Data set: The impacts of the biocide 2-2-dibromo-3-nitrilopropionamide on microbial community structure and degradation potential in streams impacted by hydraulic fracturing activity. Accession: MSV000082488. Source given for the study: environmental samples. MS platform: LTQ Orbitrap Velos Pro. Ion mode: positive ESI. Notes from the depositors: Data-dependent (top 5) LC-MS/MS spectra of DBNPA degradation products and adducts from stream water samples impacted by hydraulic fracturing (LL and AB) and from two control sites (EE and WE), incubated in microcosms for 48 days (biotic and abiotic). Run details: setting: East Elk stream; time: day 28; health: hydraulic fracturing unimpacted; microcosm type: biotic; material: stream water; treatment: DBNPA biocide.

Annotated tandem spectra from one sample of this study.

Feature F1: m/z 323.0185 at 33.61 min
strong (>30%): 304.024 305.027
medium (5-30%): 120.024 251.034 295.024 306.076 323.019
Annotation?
Unassigned.

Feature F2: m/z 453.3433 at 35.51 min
strong (>30%): 209.165 [C12H21N2O+] 435.333 [C24H43N4O3+ (loss of H2O)] 436.336
medium (5-30%): 210.149 [C12H20NO2+] 210.168 226.191 [C12H24N3O+] 336.228 [C18H30N3O3+ (loss of C6H15NO)] 337.232 417.322 [C24H41N4O2+ (loss of 2 H2O)]
Which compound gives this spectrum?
Ion formula C24H45N4O4+; adduct and structure open. Likely class: Lactams. (p = 1.00)

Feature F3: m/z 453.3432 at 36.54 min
strong (>30%): 209.165 [C12H21N2O+] 435.333 [C24H43N4O3+ (loss of H2O)] 436.336
medium (5-30%): 210.149 [C12H20NO2+] 210.168 226.191 [C12H24N3O+] 336.228 [C18H30N3O3+ (loss of C6H15NO)] 337.232 417.322 [C24H41N4O2+ (loss of 2 H2O)]
Annotation?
Ion formula C24H45N4O4+; adduct and structure open. (p = 1.00)

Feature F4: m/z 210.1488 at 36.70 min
strong (>30%): 128.071 [C6H10NO2+ (loss of C6H10)] 182.154 [C11H20NO+ (loss of CO)] 192.138 [C12H18NO+ (loss of H2O)]
medium (5-30%): 100.076 [C5H10NO+ (loss of C7H10O)] 100.112 [C6H14N+ (loss of C6H6O2)] 111.044 [C6H7O2+ (loss of C6H13N)] 112.076 [C6H10NO+ (loss of C6H10O)] 126.091 [C7H12NO+ (loss of C5H8O)] 140.071 [C7H10NO2+ (loss of C5H10)] 164.143 [C11H18N+ (loss of CH2O2)]
weak (<5%): 147.117 [C11H15+ (loss of CH5NO2)]
What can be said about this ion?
Ion formula C12H20NO2+; adduct and structure open. (p = 0.99)

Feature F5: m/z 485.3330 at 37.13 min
strong (>30%): 337.212 [C18H29N2O4+ (loss of C6H16N2O2)] 354.239 [C18H32N3O4+ (loss of C6H13NO2)] 355.223 [C18H31N2O5+ (loss of C6H14N2O)] 449.312 [C24H41N4O4+ (loss of 2 H2O)] 467.323 [C24H43N4O5+ (loss of H2O)] 468.307 [C24H42N3O6+ (loss of NH3)]
medium (5-30%): 209.165 [C12H21N2O+] 210.149 [C12H20NO2+] 227.175 [C12H23N2O2+] 244.202 [C12H26N3O2+] 259.202 [C13H27N2O3+] 336.228 [C18H30N3O3+ (loss of C6H15NO3)] 340.259 [C18H34N3O3+ (loss of C6H11NO3)] 343.307 [C18H39N4O2+ (loss of C6H6O4)] 358.270 [C18H36N3O4+ (loss of C6H9NO2)] 423.333 [C23H43N4O3+ (loss of CH2O3)] 431.302 [C24H39N4O3+ (loss of 3 H2O)] 435.333 441.344 [C23H45N4O4+ (loss of CO2)] 450.297 [C24H40N3O5+ (loss of H2O + NH3)] 453.344 467.359
weak (<5%): 228.159 [C12H22NO3+] 307.201 [C17H27N2O3+ (loss of C7H18N2O3)]
What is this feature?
Likely formula C24H44N4O6 ([M+H]+, ion C24H45N4O6+). (p = 0.97)

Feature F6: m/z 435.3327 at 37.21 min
strong (>30%): 209.165 [C12H21N2O+] 226.191 [C12H24N3O+] 336.228 [C18H30N3O3+ (loss of C6H13N)] 417.322 [C24H41N4O2+ (loss of H2O)]
medium (5-30%): 210.149 [C12H20NO2+] 228.159 [C12H22NO3+] 335.244 [C18H31N4O2+ (loss of C6H12O)] 337.231 435.333 [C24H43N4O3+ precursor]
weak (<5%): 182.154 [C11H20NO+] 309.254 [C18H33N2O2+ (loss of C6H10N2O)] 418.326
Identity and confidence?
Ion formula C24H43N4O3+; adduct and structure open. May be an in-source fragment. (p = 0.95)

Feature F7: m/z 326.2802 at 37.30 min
strong (>30%): 209.165 [C12H21N2O+ (loss of C6H15NO)] 210.149 [C12H20NO2+ (loss of C6H16N2)] 227.175 [C12H23N2O2+ (loss of C6H13N)] 308.270 [C18H34N3O+ (loss of H2O)]
medium (5-30%): 100.112 [C6H14N+] 182.154 [C11H20NO+ (loss of C7H16N2O)] 199.217 [C12H27N2+ (loss of C6H9NO2)]
Best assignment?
Ion formula C18H36N3O2+; adduct and structure open. (p = 0.99).
Candidates for C18H35N3O2 [M+H]+, with the chance of each: O=C1CCCCC(=O)NCCCCCCNCCCCCCN1 (in silico): 0.14; not listed: 0.86

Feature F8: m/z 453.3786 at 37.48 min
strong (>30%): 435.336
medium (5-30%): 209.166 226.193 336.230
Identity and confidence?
Unknown.

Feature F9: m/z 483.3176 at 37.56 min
strong (>30%): 447.297 [C24H39N4O4+ (loss of 2 H2O)] 465.307 [C24H41N4O5+ (loss of H2O)]
medium (5-30%): 337.212 [C18H29N2O4+ (loss of C6H14N2O2)] 352.223 [C18H30N3O4+ (loss of C6H13NO2)] 353.207 [C18H29N2O5+ (loss of C6H14N2O)] 354.239 [C18H32N3O4+ (loss of C6H11NO2)] 370.234 [C18H32N3O5+ (loss of C6H11NO)] 386.229 [C18H32N3O6+ (loss of C6H11N)] 429.286 [C24H37N4O3+ (loss of 3 H2O)] 466.291 [C24H40N3O6+ (loss of NH3)]
weak (<5%): 210.149 [C12H20NO2+] 226.144 [C12H20NO3+] 335.197 [C18H27N2O4+ (loss of C6H16N2O2)] 421.318 [C23H41N4O3+ (loss of CH2O3)] 438.297 [C23H40N3O5+ (loss of CH3NO)]
Best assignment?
Likely formula C24H42N4O6 ([M+H]+, ion C24H43N4O6+). (p = 0.93)

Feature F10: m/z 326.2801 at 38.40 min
strong (>30%): 209.165 [C12H21N2O+ (loss of C6H15NO)] 210.149 [C12H20NO2+ (loss of C6H16N2)] 227.176 [C12H23N2O2+ (loss of C6H13N)] 308.270 [C18H34N3O+ (loss of H2O)]
medium (5-30%): 100.112 [C6H14N+] 120.024 182.154 [C11H20NO+ (loss of C7H16N2O)] 199.217 [C12H27N2+ (loss of C6H9NO2)]
weak (<5%): 182.191 [C12H24N+ (loss of C6H12N2O2)] 309.253 [C18H33N2O2+ (loss of NH3)]
What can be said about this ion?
Ion formula C18H36N3O2+; adduct and structure open. (p = 0.99).
Candidates for C18H35N3O2 [M+H]+, with the chance of each: O=C1CCCCC(=O)NCCCCCCNCCCCCCN1 (in silico): 0.14; not listed: 0.86

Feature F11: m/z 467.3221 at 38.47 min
strong (>30%): 449.312 [C24H41N4O4+ (loss of H2O)]
medium (5-30%): 336.228 [C18H30N3O3+ (loss of C6H13NO2)] 337.212 [C18H29N2O4+ (loss of C6H14N2O)] 354.239 [C18H32N3O4+ (loss of C6H11NO)]
weak (<5%): 450.297 [C24H40N3O5+ (loss of NH3)]
Annotation?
Ion formula C24H43N4O5+; adduct and structure open. (p = 0.99)

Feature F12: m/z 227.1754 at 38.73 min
strong (>30%): 209.165 [C12H21N2O+ (loss of H2O)]
medium (5-30%): 100.112 [C6H14N+ (loss of C6H9NO2)] 213.178
weak (<5%): 218.170
Identity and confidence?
Ion formula C12H23N2O2+; adduct and structure open. (p = 0.99)

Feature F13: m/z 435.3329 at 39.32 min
strong (>30%): 226.191 [C12H24N3O+] 336.228 [C18H30N3O3+ (loss of C6H13N)] 417.322 [C24H41N4O2+ (loss of H2O)]
medium (5-30%): 209.165 [C12H21N2O+] 210.149 [C12H20NO2+] 335.244 [C18H31N4O2+ (loss of C6H12O)]
weak (<5%): 228.159 [C12H22NO3+]
Identity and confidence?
Ion formula C24H43N4O3+; adduct and structure open. This ion alone may not settle the call. (p = 0.96)

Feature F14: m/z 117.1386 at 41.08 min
strong (>30%): 100.112 [C6H14N+ (loss of NH3)]
medium (5-30%): 76.039 92.110 114.921
Identity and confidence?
Likely formula C6H16N2 ([M+H]+, ion C6H17N2+). Likely class: Organonitrogen compounds. (p = 0.99).
Candidates for C6H16N2 [M+H]+, with the chance of each: 1,6-Hexanediamine, NCCCCCCN: 0.31; N',N'-diethylethane-1,2-diamine, CCN(CC)CCN: 0.05; not listed: 0.64

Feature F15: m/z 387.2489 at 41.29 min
strong (>30%): 369.238 [C19H33N2O5+ (loss of H2O)]
medium (5-30%): 337.212 [C18H29N2O4+ (loss of CH6O2)] 355.223 [C18H31N2O5+ (loss of CH4O)] 369.080
Which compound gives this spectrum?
Likely formula C19H34N2O6 ([M+H]+, ion C19H35N2O6+). (p = 0.99).
Candidates for C19H34N2O6 [M+H]+, with the chance of each: COC(=O)CCCCC(=O)NCCCCCCNC(=O)CCCCC(=O)O (in silico): 0.14; not listed: 0.86

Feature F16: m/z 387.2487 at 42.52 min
strong (>30%): 337.212 [C18H29N2O4+ (loss of CH6O2)] 355.223 [C18H31N2O5+ (loss of CH4O)] 369.238 [C19H33N2O5+ (loss of H2O)]
medium (5-30%): 338.216 370.242
What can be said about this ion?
Likely formula C19H34N2O6 ([M+H]+, ion C19H35N2O6+). (p = 0.99).
Candidates for C19H34N2O6 [M+H]+, with the chance of each: COC(=O)CCCCC(=O)NCCCCCCNC(=O)CCCCC(=O)O (in silico): 0.14; not listed: 0.86

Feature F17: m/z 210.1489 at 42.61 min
strong (>30%): 128.071 [C6H10NO2+ (loss of C6H10)] 182.154 [C11H20NO+ (loss of CO)] 192.138 [C12H18NO+ (loss of H2O)]
medium (5-30%): 100.076 [C5H10NO+ (loss of C7H10O)] 100.112 [C6H14N+ (loss of C6H6O2)] 111.044 [C6H7O2+ (loss of C6H13N)] 112.076 [C6H10NO+ (loss of C6H10O)] 126.091 [C7H12NO+ (loss of C5H8O)] 140.071 [C7H10NO2+ (loss of C5H10)] 147.117 [C11H15+ (loss of CH5NO2)] 164.143 [C11H18N+ (loss of CH2O2)]
weak (<5%): 166.159 [C11H20N+ (loss of CO2)] 175.112 [C12H15O+ (loss of H2O + NH3)]
Which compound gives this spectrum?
Ion formula C12H20NO2+; adduct and structure open. (p = 0.99)

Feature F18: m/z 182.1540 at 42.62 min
strong (>30%): 100.076 [C5H10NO+ (loss of C6H10)] 100.112 [C6H14N+ (loss of C5H6O)] 112.076 [C6H10NO+ (loss of C5H10)] 126.091 [C7H12NO+ (loss of C4H8)]
medium (5-30%): 83.085 [C6H11+ (loss of C5H9NO)] 98.096 [C6H12N+ (loss of C5H8O)] 153.127 [C10H17O+ (loss of CH3N)]
weak (<5%): 84.081 [C5H10N+ (loss of C6H10O)] 120.024
Which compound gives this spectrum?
Likely formula C11H19NO ([M+H]+, ion C11H20NO+). (p = 0.91)
